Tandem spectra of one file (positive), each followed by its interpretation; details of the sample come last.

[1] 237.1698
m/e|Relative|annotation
80.911|5|
89.060|6|C4H9O2+
90.977|7|
93.071|5|C7H9+
95.086|7|C7H11+
99.045|9|C5H7O2+
101.061|6|C5H9O2+
103.076|100|C5H11O2+
105.071|7|C8H9+
107.086|6|C8H11+
109.065|6|C7H9O+
116.071|9|
117.091|22|C6H13O2+
125.059|6|C7H9O2+
135.080|7|C9H11O+
141.998|6|
149.096|7|C10H13O+ (CH12O4 lost)
161.117|7|C8H17O3+ (C3H8O2 lost)
179.071|6|
191.107|7|
219.102|11|
219.139|6|
Result: Likely formula C11H24O5 ([M+H]+, ion C11H25O5+). Estimated probability 0.91. RT = 235 s

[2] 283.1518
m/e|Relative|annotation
80.948|2|
92.921|1|
139.037|18|C5H8NaO3+
153.093|1|
165.091|1|C10H13O2+
167.105|10|C8H16NaO2+
187.113|1|C13H15O+ (H9NaO4 lost)
207.100|3|C10H16NaO3+ (C3H8O2 lost)
247.131|1|
255.018|1|
265.104|1|
265.142|3|C13H22NaO4+ (H2O lost)
283.152|100|C13H24NaO5+ precursor
Result: Likely formula C13H24O5 ([M+Na]+, ion C13H24NaO5+). Estimated probability 0.94. RT = 248 s

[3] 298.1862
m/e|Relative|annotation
87.045|63|C4H7O2+
89.060|43|C4H9O2+
103.039|77|C4H7O3+
121.086|33|C5H13O3+
131.070|33|C6H11O3+
133.086|50|C6H13O3+
147.066|16|C6H11O4+
151.097|9|C6H15O4+
177.112|7|C8H17O4+
207.123|47|C9H19O5+ (C3H9NO2 lost)
232.929|5|
235.117|42|C10H19O6+ (C2H9NO lost)
250.940|7|
253.128|100|C10H21O7+ (C2H7N lost)
269.111|5|
298.185|13|C12H28NO7+ precursor
Result: The ion is C12H28NO7+. Likely class: Carboxylic acids and derivatives. Estimated probability 1.00. RT = 148 s

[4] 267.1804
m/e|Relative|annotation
79.055|7|C6H7+
80.948|6|
81.071|55|C6H9+
83.086|11|C6H11+
87.045|26|C4H7O2+
89.060|100|C4H9O2+
99.081|78|C6H11O+
103.076|6|C5H11O2+
107.071|9|C4H11O3+
131.106|7|C7H15O2+
133.086|32|C6H13O3+
143.107|71|C8H15O2+
149.097|5|C10H13O+
161.118|6|C8H17O3+
179.105|4|
187.133|9|C10H19O3+ (C2H8O3 lost)
205.145|4|C10H21O4+ (C2H6O2 lost)
209.079|7|
231.138|5|
249.109|9|
249.148|6|
267.184|20|C12H27O6+ precursor
Result: Likely formula C12H26O6 ([M+H]+, ion C12H27O6+). Estimated probability 0.95. RT = 221 s

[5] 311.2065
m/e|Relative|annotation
79.055|3|
81.071|33|C6H9+
83.086|6|C6H11+
87.045|30|C4H7O2+
89.060|100|C4H9O2+
99.081|82|C6H11O+
103.076|4|
107.071|10|C4H11O3+
131.106|3|
133.086|50|C6H13O3+
143.107|32|C8H15O2+
151.097|14|C6H15O4+
161.118|5|C8H17O3+
187.133|12|
205.143|4|
209.118|4|C12H17O3+
231.159|4|
237.112|4|
249.171|4|
293.196|6|C14H29O6+ (H2O lost)
311.209|13|C14H31O7+ precursor
Result: Likely formula C14H30O7 ([M+H]+, ion C14H31O7+). Estimated probability 0.96. RT = 240 s

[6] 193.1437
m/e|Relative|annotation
75.045|5|C3H7O2+
81.071|3|
87.045|4|
91.055|5|C7H7+
93.071|3|
103.076|9|C5H11O2+ (C4H10O2 lost)
105.071|7|C8H9+ (CH12O4 lost)
107.087|4|
109.065|6|C7H9O+ (C2H12O3 lost)
117.091|100|C6H13O2+ (C3H8O2 lost)
119.087|7|
129.021|4|
133.102|7|
135.102|5|C6H15O3+ (C3H6O lost)
137.097|3|
147.081|10|
147.100|4|
147.118|7|
151.076|4|
151.087|8|
175.077|6|
193.144|4|C9H21O4+ precursor
Result: Likely formula C9H20O4 ([M+H]+, ion C9H21O4+). Estimated probability 0.95. RT = 188 s

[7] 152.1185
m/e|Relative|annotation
79.055|2|C6H7+ (C2H7N3 lost)
81.045|1|C4H5N2+ (C4H9N lost)
82.066|4|C5H8N+ (C3H6N2 lost)
83.061|3|C4H7N2+ (C4H7N lost)
84.081|3|C5H10N+ (C3H4N2 lost)
92.901|1|
96.081|4|C6H10N+ (C2H4N2 lost)
97.076|5|C5H9N2+ (C3H5N lost)
107.086|1|
108.081|2|C7H10N+ (CH4N2 lost)
109.076|2|C6H9N2+ (C2H5N lost)
110.060|6|
110.072|2|C5H8N3+ (C3H6 lost)
110.097|2|C7H12N+ (CH2N2 lost)
111.092|3|C6H11N2+ (C2H3N lost)
123.092|2|C7H11N2+ (CH3N lost)
124.076|3|
124.087|1|C6H10N3+ (C2H4 lost)
125.108|11|C7H13N2+ (HCN lost)
134.060|2|
135.092|3|C8H11N2+ (NH3 lost)
152.118|100|C8H14N3+ precursor
Result: The ion is C8H14N3+. Estimated probability 0.99. RT = 30 s

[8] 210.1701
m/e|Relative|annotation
84.960|4|
86.956|11|
86.965|5|
103.076|3|
109.065|5|C7H9O+
117.091|100|C6H13O2+ (C3H11NO2 lost)
145.993|4|
164.106|3|
173.868|3|
175.133|8|C9H19O3+ (H2O + NH3 lost)
192.101|3|
193.144|40|C9H21O4+ (NH3 lost)
202.170|3|
Result: Likely formula C9H20O4 ([M+NH4]+, ion C9H24NO4+). Likely class: Organooxygen compounds. Estimated probability 0.96. RT = 192 s.
Chance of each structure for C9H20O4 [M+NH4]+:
- 1-[2-(2-hydroxypropoxy)propoxy]propan-2-ol, CC(O)COCC(C)OCC(C)O, p=0.12
- 3-[3-(3-hydroxypropoxy)propoxy]propan-1-ol, OCCCOCCCOCCCO, p=0.08
- not listed, p=0.80

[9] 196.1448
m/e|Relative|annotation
83.061|5|C4H7N2+
84.082|3|C5H10N+
96.081|4|C6H10N+
97.076|9|C5H9N2+ (C5H9NO lost)
109.077|4|C6H9N2+ (C4H9NO lost)
110.097|3|C7H12N+ (C3H6N2O lost)
111.092|8|C6H11N2+ (C4H7NO lost)
114.092|4|C6H12NO+ (C4H6N2 lost)
123.092|5|C7H11N2+ (C3H7NO lost)
124.087|5|C6H10N3+ (C4H8O lost)
125.107|6|C7H13N2+ (C3H5NO lost)
126.103|4|C6H12N3+ (C4H6O lost)
136.087|4|C7H10N3+ (C3H8O lost)
137.108|7|C8H13N2+ (C2H5NO lost)
138.103|5|C7H12N3+ (C3H6O lost)
151.123|5|C9H15N2+ (CH3NO lost)
154.098|3|C7H12N3O+ (C3H6 lost)
166.134|5|C9H16N3+ (CH2O lost)
169.133|12|C9H17N2O+ (HCN lost)
178.134|7|C10H16N3+ (H2O lost)
179.118|4|C10H15N2O+ (NH3 lost)
196.145|100|C10H18N3O+ precursor
Result: Ion formula probably C10H18N3O+. Estimated probability 0.67. RT = 30 s

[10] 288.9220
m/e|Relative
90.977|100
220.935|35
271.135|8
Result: No annotation. RT = 226 s

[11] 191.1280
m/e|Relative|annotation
75.045|96|C3H7O2+
79.055|9|C6H7+
87.081|8|C5H11O+
93.070|3|
97.065|83|C6H9O+ (C3H10O3 lost)
105.963|5|
115.076|100|C6H11O2+ (C3H8O2 lost)
117.070|3|
117.092|9|C6H13O2+ (C3H6O2 lost)
131.086|4|
135.116|4|
139.983|6|
145.101|5|
149.097|5|
167.977|6|
173.132|3|
191.127|4|C9H19O4+ precursor
Result: The ion is C9H19O4+. Estimated probability 1.00. RT = 182 s

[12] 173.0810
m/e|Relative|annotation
81.071|18|C6H9+ (C2H4O4 lost)
83.050|32|C5H7O+ (C3H6O3 lost)
85.065|13|C5H9O+ (C3H4O3 lost)
90.904|10|
95.086|23|C7H11+ (CH2O4 lost)
97.065|84|C6H9O+ (C2H4O3 lost)
100.113|10|
101.060|36|C5H9O2+ (C3H4O2 lost)
111.044|61|C6H7O2+ (C2H6O2 lost)
122.019|41|
123.081|13|
127.076|13|C7H11O2+ (CH2O2 lost)
129.055|44|C6H9O3+ (C2H4O lost)
131.930|10|
132.004|20|
141.091|59|
145.043|10|
149.941|25|
150.014|53|
155.001|23|
155.070|76|C8H11O3+ (H2O lost)
173.082|100|C8H13O4+ precursor
Result: The ion is C8H13O4+. Possibly formed in the source. Estimated probability 1.00. RT = 202 s

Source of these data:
Instrument: Q Exactive
Run type: blank
Title: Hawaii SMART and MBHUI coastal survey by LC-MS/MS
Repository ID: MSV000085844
